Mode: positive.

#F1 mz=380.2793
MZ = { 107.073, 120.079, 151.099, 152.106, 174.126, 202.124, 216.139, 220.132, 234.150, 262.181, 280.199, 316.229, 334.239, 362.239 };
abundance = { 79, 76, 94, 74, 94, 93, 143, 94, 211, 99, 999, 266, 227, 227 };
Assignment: Not annotated. tR 590 s. CE 32.

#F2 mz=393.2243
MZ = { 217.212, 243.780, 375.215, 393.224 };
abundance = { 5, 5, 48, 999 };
assignment = ["", "", "C20H32NaO5+ (H2O lost)", "C20H34NaO6+ precursor"]
Assignment: Composition C20H34NaO6+; not identified further. (p = 0.92). tR 593 s. CE 32.
Chance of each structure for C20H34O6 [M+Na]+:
6-keto-PGF1a, CCCCCC(O)C=CC1C(O)CC(O)C1CC(=O)CCCCC(=O)O (0.36)
grayanotoxin III, CC1(O)CC23CC(O)C4(O)C(CC(O)C4(C)C)C(C)(O)C2CCC1C3O (0.05)
Kalmanol, CC1(O)CC2(O)CC(O)C3(O)C(CC(O)C3(C)C)C(C)(O)C3CCC1C32 (0.04)
none of these (0.55)

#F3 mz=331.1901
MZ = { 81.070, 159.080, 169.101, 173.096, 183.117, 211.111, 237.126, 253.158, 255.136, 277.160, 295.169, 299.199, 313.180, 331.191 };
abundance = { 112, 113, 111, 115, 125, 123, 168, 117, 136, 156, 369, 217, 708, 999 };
assignment = ["C6H9+", "C11H11O+ (C9H16O3 lost)", "C13H13+ (C7H14O4 lost)", "C12H13O+ (C8H14O3 lost)", "C14H15+ (C6H12O4 lost)", "", "", "", "", "C20H21O+ (3 H2O lost)", "C20H23O2+ (2 H2O lost)", "", "C20H25O3+ (H2O lost)", "C20H27O4+ precursor"]
Assignment: Composition C20H27O4+; not identified further. (p = 1.00). tR 592 s. CE 32.

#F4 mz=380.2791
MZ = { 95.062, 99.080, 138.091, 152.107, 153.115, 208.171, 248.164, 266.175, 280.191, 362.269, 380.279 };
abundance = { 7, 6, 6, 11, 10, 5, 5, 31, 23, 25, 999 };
assignment = ["", "C6H11O+", "C8H12NO+", "C9H14NO+", "", "C13H22NO+ (C9H16O3 lost)", "C15H22NO2+ (C7H16O2 lost)", "C15H24NO3+ (C7H14O lost)", "C16H26NO3+ (C6H12O lost)", "C22H36NO3+ (H2O lost)", "C22H38NO4+ precursor"]
Assignment: Tentative composition C22H38NO4+. (p = 0.74). tR 593 s. CE 32.
Chance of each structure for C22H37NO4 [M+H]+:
CN=C(CC(C)C)C1=C(O)C(O)(C(=O)CCC(C)C)C(CCC(C)C)C1=O (0.19)
none of these (0.81)

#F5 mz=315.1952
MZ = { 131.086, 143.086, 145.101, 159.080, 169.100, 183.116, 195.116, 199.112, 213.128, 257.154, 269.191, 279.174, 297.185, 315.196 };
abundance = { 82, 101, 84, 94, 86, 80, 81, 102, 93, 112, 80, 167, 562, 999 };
assignment = ["C10H11+ (C10H16O3 lost)", "C11H11+ (C9H16O3 lost)", "C11H13+ (C9H14O3 lost)", "C11H11O+ (C9H16O2 lost)", "C13H13+ (C7H14O3 lost)", "C14H15+ (C6H12O3 lost)", "", "C14H15O+ (C6H12O2 lost)", "C15H17O+ (C5H10O2 lost)", "", "", "C20H23O+ (2 H2O lost)", "C20H25O2+ (H2O lost)", "C20H27O3+ precursor"]
Assignment: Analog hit: Prostaglandin E2 | CCCCCC(O)C=CC1C(O)CC(=O)C1CC=CCCCC(=O)O | [M+H-2H2O]+ | delta -2.0157 | -H2. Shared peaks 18, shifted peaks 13. Ion formula C20H27O3+. The link is tentative. tR 593 s. CE 32.

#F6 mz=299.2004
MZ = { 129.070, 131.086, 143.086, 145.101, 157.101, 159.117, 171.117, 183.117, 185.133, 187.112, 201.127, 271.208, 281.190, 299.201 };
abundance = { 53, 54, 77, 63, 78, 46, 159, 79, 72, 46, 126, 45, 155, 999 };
assignment = ["C10H9+ (C10H18O2 lost)", "C10H11+ (C10H16O2 lost)", "C11H11+ (C9H16O2 lost)", "C11H13+ (C9H14O2 lost)", "C12H13+ (C8H14O2 lost)", "C12H15+ (C8H12O2 lost)", "C13H15+ (C7H12O2 lost)", "C14H15+ (C6H12O2 lost)", "C14H17+ (C6H10O2 lost)", "C13H15O+ (C7H12O lost)", "C14H17O+ (C6H10O lost)", "", "C20H25O+ (H2O lost)", "C20H27O2+ precursor"]
Assignment: Composition C20H27O2+; not identified further. (p = 1.00). tR 592 s. CE 32.

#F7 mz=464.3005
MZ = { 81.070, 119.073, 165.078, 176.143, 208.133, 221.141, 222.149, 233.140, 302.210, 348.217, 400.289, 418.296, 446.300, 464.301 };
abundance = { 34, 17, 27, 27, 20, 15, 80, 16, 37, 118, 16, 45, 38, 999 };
assignment = ["C6H9+", "C8H9N+•", "C9H11NO2+•", "C12H18N+", "C12H18NO2+", "C13H19NO2+•", "C13H20NO2+", "", "", "C20H30NO4+ (C6H12O2 lost)", "", "C25H40NO4+ (CH2O2 lost)", "", "C26H42NO6+ precursor"]
Assignment: Composition C26H42NO6+; not identified further. (p = 0.97). tR 590 s. CE 32.

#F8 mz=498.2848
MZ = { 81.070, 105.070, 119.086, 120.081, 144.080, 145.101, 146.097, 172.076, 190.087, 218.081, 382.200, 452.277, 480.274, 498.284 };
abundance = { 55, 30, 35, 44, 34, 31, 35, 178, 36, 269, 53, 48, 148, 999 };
assignment = ["C6H9+", "C8H9+", "C9H11+", "C8H10N+", "C10H10N+", "C11H13+", "C10H12N+", "C11H10NO+", "C11H12NO2+", "C12H12NO3+", "", "", "C29H38NO5+ (H2O lost)", "C29H40NO6+ precursor"]
Assignment: Composition C29H40NO6+; not identified further. (p = 0.98). tR 593 s. CE 32.

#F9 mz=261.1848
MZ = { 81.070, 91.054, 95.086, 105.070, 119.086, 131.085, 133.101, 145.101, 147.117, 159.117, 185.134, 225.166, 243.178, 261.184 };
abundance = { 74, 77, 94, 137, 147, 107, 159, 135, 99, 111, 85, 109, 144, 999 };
assignment = ["C6H9+ (C11H16O2 lost)", "C7H7+ (C10H18O2 lost)", "C7H11+ (C10H14O2 lost)", "C8H9+ (C9H16O2 lost)", "C9H11+ (C8H14O2 lost)", "C10H11+ (C7H14O2 lost)", "C10H13+ (C7H12O2 lost)", "C11H13+ (C6H12O2 lost)", "C11H15+ (C6H10O2 lost)", "C12H15+ (C5H10O2 lost)", "", "", "", "C17H25O2+ precursor"]
Assignment: Composition C17H25O2+; not identified further. (p = 0.99). tR 592 s. CE 32.

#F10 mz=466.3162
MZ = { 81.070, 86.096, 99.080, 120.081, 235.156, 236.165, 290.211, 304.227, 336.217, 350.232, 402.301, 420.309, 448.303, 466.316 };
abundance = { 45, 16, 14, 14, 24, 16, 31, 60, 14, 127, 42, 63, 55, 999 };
assignment = ["C6H9+", "C5H12N+", "C6H11O+", "C8H10N+", "", "C14H22NO2+", "C18H28NO2+ (C8H16O4 lost)", "C19H30NO2+ (C7H14O4 lost)", "C19H30NO4+ (C7H14O2 lost)", "C20H32NO4+ (C6H12O2 lost)", "C25H40NO3+ (CH2O2 + H2O lost)", "", "", "C26H44NO6+ precursor"]
Assignment: Composition C26H44NO6+; not identified further. (p = 0.98). tR 590 s. CE 32.

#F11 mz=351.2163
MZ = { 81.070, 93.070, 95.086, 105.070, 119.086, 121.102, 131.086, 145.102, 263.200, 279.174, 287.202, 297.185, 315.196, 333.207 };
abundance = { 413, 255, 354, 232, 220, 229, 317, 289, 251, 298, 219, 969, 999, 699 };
assignment = ["C6H9+", "C7H9+", "C7H11+", "C8H9+", "C9H11+", "C9H13+", "C10H11+", "C11H13+", "", "", "", "C20H25O2+ (3 H2O lost)", "C20H27O3+ (2 H2O lost)", "C20H29O4+ (H2O lost)"]
Assignment: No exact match. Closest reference: PGB1, CCCCCC(O)C=CC1=C(CCCCCCC(=O)O)C(=O)CC1 ([M+H]+ 337.2373), shifted by +13.9793 (+O -H2). 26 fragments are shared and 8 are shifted. That gives C20H30O5 ([M+H]+). Treat the relationship as a lead only. tR 592 s. CE 32.

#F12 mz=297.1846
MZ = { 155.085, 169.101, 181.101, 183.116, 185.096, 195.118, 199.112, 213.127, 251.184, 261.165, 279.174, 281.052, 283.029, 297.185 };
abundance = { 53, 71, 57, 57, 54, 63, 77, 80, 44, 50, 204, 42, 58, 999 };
assignment = ["C12H11+ (C8H14O2 lost)", "C13H13+ (C7H12O2 lost)", "C14H13+ (C6H12O2 lost)", "C14H15+ (C6H10O2 lost)", "C13H13O+ (C7H12O lost)", "C15H15+ (C5H10O2 lost)", "C14H15O+ (C6H10O lost)", "C15H17O+ (C5H8O lost)", "", "", "C20H23O+ (H2O lost)", "", "", "C20H25O2+ precursor"]
Assignment: Composition C20H25O2+; not identified further. (p = 1.00). tR 593 s. CE 32.

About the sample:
MS platform: Thermo Q Exactive HF-X Orbitrap
Preparation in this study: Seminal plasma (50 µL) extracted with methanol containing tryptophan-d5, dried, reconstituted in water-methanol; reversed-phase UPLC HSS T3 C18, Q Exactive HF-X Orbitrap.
Run type: pooled QC
Sample: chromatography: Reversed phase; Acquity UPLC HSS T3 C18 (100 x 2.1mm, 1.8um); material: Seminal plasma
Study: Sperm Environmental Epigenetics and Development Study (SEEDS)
